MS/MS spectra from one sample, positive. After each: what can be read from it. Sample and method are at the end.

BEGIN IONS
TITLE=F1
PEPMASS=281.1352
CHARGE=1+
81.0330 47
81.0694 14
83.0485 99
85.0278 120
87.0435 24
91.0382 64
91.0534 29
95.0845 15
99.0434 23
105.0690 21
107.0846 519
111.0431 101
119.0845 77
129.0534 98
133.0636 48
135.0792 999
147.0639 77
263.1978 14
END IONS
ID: Composition C15H21O5+; not identified further. Confidence 0.99. Elutes at 4.5 min.
Chance of each structure for C15H22O6 [M+H-H2O]+: Cc1ccc(C2OC(CO)C(O)C(C(O)CO)O2)cc1C 9%; Cc1ccc(C2OCC(O)C(C(O)C(O)CO)O2)c(C)c1 5%; something else 86%

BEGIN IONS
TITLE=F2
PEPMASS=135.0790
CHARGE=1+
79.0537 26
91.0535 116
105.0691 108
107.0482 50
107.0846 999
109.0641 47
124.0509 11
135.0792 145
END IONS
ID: Composition C9H11O+; not identified further. Possibly formed in the source. Confidence 1.00. Elutes at 4.6 min.

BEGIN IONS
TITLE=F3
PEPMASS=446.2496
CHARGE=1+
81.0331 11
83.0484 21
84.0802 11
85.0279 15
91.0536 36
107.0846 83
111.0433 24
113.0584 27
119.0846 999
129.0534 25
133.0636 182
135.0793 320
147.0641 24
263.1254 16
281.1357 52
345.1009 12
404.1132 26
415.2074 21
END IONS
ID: Peaks explained: 135.0793 C9H11O+, 119.0846 C9H11+. C25H36NO6+; most likely C25H32O6 as [M+NH4]+. No structure assigned. Confidence 0.90. Elutes at 4.6 min.
Chance of each structure for C25H32O6 [M+NH4]+: Cc1ccc(C2OC(C(O)CO)C3OC(c4ccc(C)c(C)c4)OC(C)C3O2)cc1C 13%; Cc1ccc(C2OC3COC(c4ccc(C(C)C)cc4)OC3C(C(O)CO)O2)cc1C 9%; Cc1ccc(C2OCC3OC(c4ccc(C(C)C)cc4)OC(C(O)CO)C3O2)cc1C 5%; something else 73%

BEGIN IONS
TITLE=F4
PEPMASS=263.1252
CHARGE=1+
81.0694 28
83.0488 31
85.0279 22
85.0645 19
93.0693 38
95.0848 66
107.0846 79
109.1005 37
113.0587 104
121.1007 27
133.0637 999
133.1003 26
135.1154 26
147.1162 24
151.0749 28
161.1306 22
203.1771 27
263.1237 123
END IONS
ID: Composition C15H19O4+; not identified further. Confidence 1.00. Elutes at 4.8 min.

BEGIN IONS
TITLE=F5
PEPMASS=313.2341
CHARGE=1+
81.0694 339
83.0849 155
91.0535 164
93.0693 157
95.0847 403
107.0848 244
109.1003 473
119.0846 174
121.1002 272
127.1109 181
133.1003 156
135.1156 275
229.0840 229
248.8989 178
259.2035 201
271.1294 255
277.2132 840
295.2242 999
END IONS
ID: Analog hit: FA 18:2;O3 | [M+H-H2O]+ | delta +2.0157 | +H2. 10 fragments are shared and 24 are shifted. Ion formula C18H33O4+. The formula is firmer than the structure. Elutes at 4.8 min.

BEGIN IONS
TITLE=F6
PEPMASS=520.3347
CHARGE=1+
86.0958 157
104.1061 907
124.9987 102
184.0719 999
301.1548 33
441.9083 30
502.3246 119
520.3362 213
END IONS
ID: lysophosphatidylcholine; LPC 18:2; C26H50NO7P; [M+H]+. Double-bond position and branching are not determined. Elutes at 4.9 min.

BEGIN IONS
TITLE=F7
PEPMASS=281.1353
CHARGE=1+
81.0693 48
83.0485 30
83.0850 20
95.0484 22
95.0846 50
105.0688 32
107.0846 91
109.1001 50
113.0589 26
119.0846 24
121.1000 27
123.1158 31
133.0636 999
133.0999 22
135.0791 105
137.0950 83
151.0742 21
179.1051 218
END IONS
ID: Composition C15H21O5+; not identified further. Confidence 0.99. Elutes at 4.9 min.

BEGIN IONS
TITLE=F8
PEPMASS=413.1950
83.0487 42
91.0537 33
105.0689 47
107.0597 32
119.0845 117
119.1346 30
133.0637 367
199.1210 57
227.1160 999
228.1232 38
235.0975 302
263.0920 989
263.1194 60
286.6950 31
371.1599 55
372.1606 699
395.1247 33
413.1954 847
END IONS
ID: Unassigned. Elutes at 5.0 min.

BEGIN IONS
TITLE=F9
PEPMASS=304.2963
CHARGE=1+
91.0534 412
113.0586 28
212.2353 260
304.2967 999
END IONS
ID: Peaks explained: 212.2353 C14H30N+, 91.0534 C7H7+. [M]+ of C21H38N: Benzododecinium, CCCCCCCCCCCC[N+](C)(C)Cc1ccccc1, or an isomer much like it. Class: Benzene and substituted derivatives. Confidence 0.97. Elutes at 5.0 min.
Chance of each structure for C21H38N [M]+: Benzododecinium, CCCCCCCCCCCC[N+](C)(C)Cc1ccccc1 97%; something else 3%

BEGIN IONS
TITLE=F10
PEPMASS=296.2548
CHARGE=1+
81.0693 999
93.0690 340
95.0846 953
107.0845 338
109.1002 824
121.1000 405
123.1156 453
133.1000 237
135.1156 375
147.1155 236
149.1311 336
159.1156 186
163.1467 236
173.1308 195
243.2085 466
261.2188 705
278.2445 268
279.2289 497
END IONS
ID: Fragments: 109.1002 C8H13+, 95.0846 C7H11+, 81.0693 C6H9+. Composition C18H34NO2+; not identified further. Confidence 1.00. Elutes at 5.0 min.

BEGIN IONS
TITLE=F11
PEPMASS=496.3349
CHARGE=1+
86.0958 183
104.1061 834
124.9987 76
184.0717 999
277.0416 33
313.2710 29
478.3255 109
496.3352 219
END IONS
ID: Assigned ions: 478.3255 C24H49NO6P+, 184.0717 C5H15NO4P+, 124.9987 C2H6O4P+, 104.1061 C5H14NO+, 86.0958 C5H12N+. [M+H]+ of LPC 16:0, C24H50NO7P (rule-based lipid annotation). The spectrum gives chain length, not branching or attachment site. Elutes at 5.0 min.

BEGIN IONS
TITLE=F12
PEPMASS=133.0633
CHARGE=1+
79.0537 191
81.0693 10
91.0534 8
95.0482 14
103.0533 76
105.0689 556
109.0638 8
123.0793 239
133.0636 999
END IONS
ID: Composition C9H9O+; not identified further. Confidence 1.00. Elutes at 5.1 min.

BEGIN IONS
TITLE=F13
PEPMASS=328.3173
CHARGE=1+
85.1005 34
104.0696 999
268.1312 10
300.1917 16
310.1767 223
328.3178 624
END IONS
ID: Composition C20H42NO2+; not identified further. Confidence 0.99. Elutes at 5.1 min.

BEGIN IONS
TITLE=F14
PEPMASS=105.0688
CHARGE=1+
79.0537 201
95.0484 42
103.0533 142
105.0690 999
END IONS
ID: Composition C8H9+; not identified further. Confidence 1.00. Elutes at 5.1 min.

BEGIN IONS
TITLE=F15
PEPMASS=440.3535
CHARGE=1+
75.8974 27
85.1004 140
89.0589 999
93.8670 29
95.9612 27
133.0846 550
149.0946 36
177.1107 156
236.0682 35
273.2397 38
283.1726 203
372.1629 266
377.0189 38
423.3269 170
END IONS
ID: Fragment formulas: 423.3269 C22H47O7+, 283.1726 C12H27O7+, 133.0846 C6H13O3+, 89.0589 C4H9O2+. C22H50NO7+; most likely C22H46O7 as [M+NH4]+. No structure assigned. Confidence 0.96. Elutes at 5.1 min.
Chance of each structure for C22H46O7 [M+NH4]+: CCCCCCCCCCOCCOCCOCCOCCOCCOCCO 45%; CC(C)CCCCCCCOCCOCCOCCOCCOCCOCCO 6%; something else 49%

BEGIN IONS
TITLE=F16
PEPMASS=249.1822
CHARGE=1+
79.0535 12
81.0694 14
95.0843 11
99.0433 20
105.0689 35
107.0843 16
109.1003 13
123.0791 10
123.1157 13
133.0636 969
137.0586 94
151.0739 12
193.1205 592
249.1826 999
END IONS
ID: Fragments: 193.1205 C12H17O2+, 137.0586 C8H9O2+, 133.0636 C9H9O+. Composition C16H25O2+; not identified further. Confidence 1.00. Elutes at 5.2 min.

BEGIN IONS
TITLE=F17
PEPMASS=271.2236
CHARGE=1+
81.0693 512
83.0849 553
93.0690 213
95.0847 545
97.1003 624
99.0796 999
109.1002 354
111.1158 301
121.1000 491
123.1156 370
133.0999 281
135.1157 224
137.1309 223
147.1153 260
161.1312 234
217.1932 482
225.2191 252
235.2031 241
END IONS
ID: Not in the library, but it fragments like 12-Hydroxy lauric acid (O=C(O)CCCCCCCCCCCO) offset by +54.0470 = +C4H6. 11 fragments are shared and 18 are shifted. That gives C16H30O3 ([M+H]+). The scaffold is a hypothesis. Elutes at 5.2 min.

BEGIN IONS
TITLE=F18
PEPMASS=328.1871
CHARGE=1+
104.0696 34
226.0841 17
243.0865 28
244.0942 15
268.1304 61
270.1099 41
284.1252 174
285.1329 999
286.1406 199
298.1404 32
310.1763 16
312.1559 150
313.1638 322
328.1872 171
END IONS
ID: Peaks explained: 312.1559 C19H22NO3+, 286.1406 C17H20NO3+, 284.1252 C17H18NO3+, 270.1099 C16H16NO3+, 268.1304 C17H18NO2+. Composition C20H26NO3+; not identified further. Confidence 0.99. Elutes at 5.2 min.

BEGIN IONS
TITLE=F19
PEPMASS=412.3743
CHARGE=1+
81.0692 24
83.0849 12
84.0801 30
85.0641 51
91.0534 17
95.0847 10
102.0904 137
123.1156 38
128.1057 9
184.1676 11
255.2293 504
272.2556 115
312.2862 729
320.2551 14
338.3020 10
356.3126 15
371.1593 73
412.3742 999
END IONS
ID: Fragment formulas: 312.2862 C19H38NO2+, 255.2293 C16H31O2+, 102.0904 C5H12NO+. C25H50NO3+; most likely C25H49NO3 as [M+H]+. No structure assigned. Confidence 0.90. Elutes at 5.2 min.
Chance of each structure for C25H49NO3 [M+H]+: CCCCCCCCCCCCCC(=O)OCCN1C(C)(C)CC(O)CC1(C)C (in silico) 18%; something else 82%

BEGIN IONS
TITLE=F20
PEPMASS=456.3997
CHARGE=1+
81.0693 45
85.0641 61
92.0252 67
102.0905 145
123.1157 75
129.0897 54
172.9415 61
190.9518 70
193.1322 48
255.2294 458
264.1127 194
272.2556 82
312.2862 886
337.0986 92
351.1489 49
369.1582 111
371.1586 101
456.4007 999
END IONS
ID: Composition C27H54NO4+; not identified further. Class: Fatty Acyls. Confidence 0.99. Elutes at 5.2 min.

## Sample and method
Species: Homo sapiens
Mass spectrometer: Q Exactive
This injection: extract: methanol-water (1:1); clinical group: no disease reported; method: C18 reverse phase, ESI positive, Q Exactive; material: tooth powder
Dataset: phase2 1000 teeth
Tags: Teeth, Stains
